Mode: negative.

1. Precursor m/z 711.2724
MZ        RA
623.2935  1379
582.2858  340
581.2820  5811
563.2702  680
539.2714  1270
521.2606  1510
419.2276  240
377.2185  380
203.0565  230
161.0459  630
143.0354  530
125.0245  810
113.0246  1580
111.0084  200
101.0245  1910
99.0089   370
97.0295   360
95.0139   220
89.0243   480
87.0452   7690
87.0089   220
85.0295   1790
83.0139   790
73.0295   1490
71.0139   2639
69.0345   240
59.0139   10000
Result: Ion formula probably C30H47O19-. Energy setting: 27.5.
Fragment ions: m/z 59.0139 C2H3O2- | m/z 71.0139 C3H3O2- | m/z 73.0295 C3H5O2- | m/z 83.0139 C4H3O2- | m/z 85.0295 C4H5O2- | m/z 87.0452 C4H7O2- | m/z 89.0243 C3H5O3- | m/z 101.0245 C4H5O3- | m/z 113.0246 C5H5O3- | m/z 125.0245 C6H5O3- | m/z 143.0354 C6H7O4- | m/z 161.0459 C6H9O5- | m/z 521.2606 C24H41O12- | m/z 539.2714 C24H43O13- | m/z 563.2702 C26H43O13- | m/z 581.2820 C26H45O14- | m/z 623.2935 C28H47O15- loss of C2O4

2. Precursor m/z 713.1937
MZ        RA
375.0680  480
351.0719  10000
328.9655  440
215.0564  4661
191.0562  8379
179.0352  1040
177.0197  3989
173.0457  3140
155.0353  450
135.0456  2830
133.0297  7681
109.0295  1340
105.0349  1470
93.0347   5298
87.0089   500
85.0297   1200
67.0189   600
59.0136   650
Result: Ion formula probably C31H37O19-. Energy setting: 27.5.
Fragment ions: m/z 59.0136 C2H3O2- | m/z 67.0189 C4H3O- | m/z 85.0297 C4H5O2- | m/z 87.0089 C3H3O3- | m/z 93.0347 C6H5O- | m/z 105.0349 C7H5O- | m/z 109.0295 C6H5O2- | m/z 133.0297 C8H5O2- | m/z 135.0456 C8H7O2- | m/z 155.0353 C7H7O4- | m/z 173.0457 C7H9O5- | m/z 177.0197 C9H5O4- | m/z 179.0352 C9H7O4- | m/z 191.0562 C7H11O6- | m/z 215.0564 C9H11O6- | m/z 351.0719 C16H15O9-

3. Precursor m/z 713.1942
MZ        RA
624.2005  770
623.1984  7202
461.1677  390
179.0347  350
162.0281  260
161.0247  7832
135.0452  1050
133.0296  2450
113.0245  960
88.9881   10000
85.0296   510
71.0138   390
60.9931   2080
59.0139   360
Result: Composition C31H37O19-; not identified further. Energy setting: 27.5.
Fragment ions: m/z 60.9931 CHO3- | m/z 85.0296 C4H5O2- | m/z 88.9881 C2HO4- | m/z 113.0245 C5H5O3- | m/z 133.0296 C8H5O2- | m/z 135.0452 C8H7O2- | m/z 161.0247 C9H5O3- | m/z 623.1984 C29H35O15- loss of C2H2O4

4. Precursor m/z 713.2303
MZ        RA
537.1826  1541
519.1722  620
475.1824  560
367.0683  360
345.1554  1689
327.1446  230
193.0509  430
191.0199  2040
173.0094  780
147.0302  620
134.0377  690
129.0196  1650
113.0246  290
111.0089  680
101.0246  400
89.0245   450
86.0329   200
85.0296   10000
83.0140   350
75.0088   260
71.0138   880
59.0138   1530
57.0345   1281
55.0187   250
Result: Ion C32H41O18-, likely [M-H]- of C32H42O18; structure open. Energy setting: 27.5.
Fragment ions: m/z 57.0345 C3H5O- | m/z 59.0138 C2H3O2- | m/z 71.0138 C3H3O2- | m/z 85.0296 C4H5O2- | m/z 89.0245 C3H5O3- | m/z 101.0246 C4H5O3- | m/z 111.0089 C5H3O3- | m/z 129.0196 C5H5O4- | m/z 147.0302 C5H7O5- | m/z 173.0094 C6H5O6- | m/z 191.0199 C6H7O7- | m/z 193.0509 C10H9O4- | m/z 345.1554 C16H25O8- | m/z 475.1824 C21H31O12- | m/z 519.1722 C22H31O14- | m/z 537.1826 C22H33O15-

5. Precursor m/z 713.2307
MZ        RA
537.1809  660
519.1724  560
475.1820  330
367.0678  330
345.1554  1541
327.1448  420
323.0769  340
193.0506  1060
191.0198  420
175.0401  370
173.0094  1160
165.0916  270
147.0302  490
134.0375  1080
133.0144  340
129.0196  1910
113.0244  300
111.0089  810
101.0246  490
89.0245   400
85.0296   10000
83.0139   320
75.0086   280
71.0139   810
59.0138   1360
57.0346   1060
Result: Ion C32H41O18-, likely [M-H]- of C32H42O18; structure open. Energy setting: 27.5.
Fragment ions: m/z 57.0346 C3H5O- | m/z 59.0138 C2H3O2- | m/z 71.0139 C3H3O2- | m/z 85.0296 C4H5O2- | m/z 89.0245 C3H5O3- | m/z 101.0246 C4H5O3- | m/z 111.0089 C5H3O3- | m/z 129.0196 C5H5O4- | m/z 134.0375 C8H6O2-• | m/z 147.0302 C5H7O5- | m/z 173.0094 C6H5O6- | m/z 191.0198 C6H7O7- | m/z 193.0506 C10H9O4- | m/z 327.1448 C16H23O7- | m/z 345.1554 C16H25O8- | m/z 519.1724 C22H31O14-

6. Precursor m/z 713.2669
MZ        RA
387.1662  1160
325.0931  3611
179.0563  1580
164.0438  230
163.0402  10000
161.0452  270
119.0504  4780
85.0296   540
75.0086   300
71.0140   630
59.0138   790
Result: Composition C33H45O17-; not identified further. Energy setting: 27.5.
Fragment ions: m/z 59.0138 C2H3O2- | m/z 71.0140 C3H3O2- | m/z 85.0296 C4H5O2- | m/z 119.0504 C8H7O- | m/z 163.0402 C9H7O3- | m/z 179.0563 C6H11O6- | m/z 325.0931 C15H17O8- | m/z 387.1662 C18H27O9-

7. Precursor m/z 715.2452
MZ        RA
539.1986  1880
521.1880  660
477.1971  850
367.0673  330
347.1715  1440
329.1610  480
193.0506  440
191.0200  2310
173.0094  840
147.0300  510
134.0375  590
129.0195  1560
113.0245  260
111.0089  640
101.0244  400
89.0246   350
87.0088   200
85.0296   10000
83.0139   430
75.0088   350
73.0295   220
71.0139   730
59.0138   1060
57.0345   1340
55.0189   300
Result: Ion C32H43O18-, likely [M-H]- of C32H44O18; structure open. Energy setting: 27.5.
Fragment ions: m/z 57.0345 C3H5O- | m/z 59.0138 C2H3O2- | m/z 71.0139 C3H3O2- | m/z 83.0139 C4H3O2- | m/z 85.0296 C4H5O2- | m/z 101.0244 C4H5O3- | m/z 111.0089 C5H3O3- | m/z 129.0195 C5H5O4- | m/z 147.0300 C5H7O5- | m/z 173.0094 C6H5O6- | m/z 191.0200 C6H7O7- | m/z 193.0506 C10H9O4- | m/z 329.1610 C16H25O7- | m/z 347.1715 C16H27O8- | m/z 477.1971 C21H33O12- | m/z 521.1880 C22H33O14- | m/z 539.1986 C22H35O15-

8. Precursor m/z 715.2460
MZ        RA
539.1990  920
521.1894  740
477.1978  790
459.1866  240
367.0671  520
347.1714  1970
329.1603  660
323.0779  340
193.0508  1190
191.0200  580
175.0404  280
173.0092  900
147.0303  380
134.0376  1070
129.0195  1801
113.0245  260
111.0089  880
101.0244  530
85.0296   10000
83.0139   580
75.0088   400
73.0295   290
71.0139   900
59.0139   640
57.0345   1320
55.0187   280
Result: Composition C32H43O18-; not identified further. Energy setting: 27.5.
Fragment ions: m/z 57.0345 C3H5O- | m/z 59.0139 C2H3O2- | m/z 71.0139 C3H3O2- | m/z 75.0088 C2H3O3- | m/z 83.0139 C4H3O2- | m/z 85.0296 C4H5O2- | m/z 101.0244 C4H5O3- | m/z 111.0089 C5H3O3- | m/z 129.0195 C5H5O4- | m/z 134.0376 C8H6O2-• | m/z 173.0092 C6H5O6- | m/z 191.0200 C6H7O7- | m/z 193.0508 C10H9O4- | m/z 329.1603 C16H25O7- | m/z 347.1714 C16H27O8- | m/z 367.0671 C16H15O10- | m/z 477.1978 C21H33O12- | m/z 521.1894 C22H33O14- | m/z 539.1990 C22H35O15-

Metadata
Study organism: Leonurus japonicus
Acquired on: Q Exactive
Study: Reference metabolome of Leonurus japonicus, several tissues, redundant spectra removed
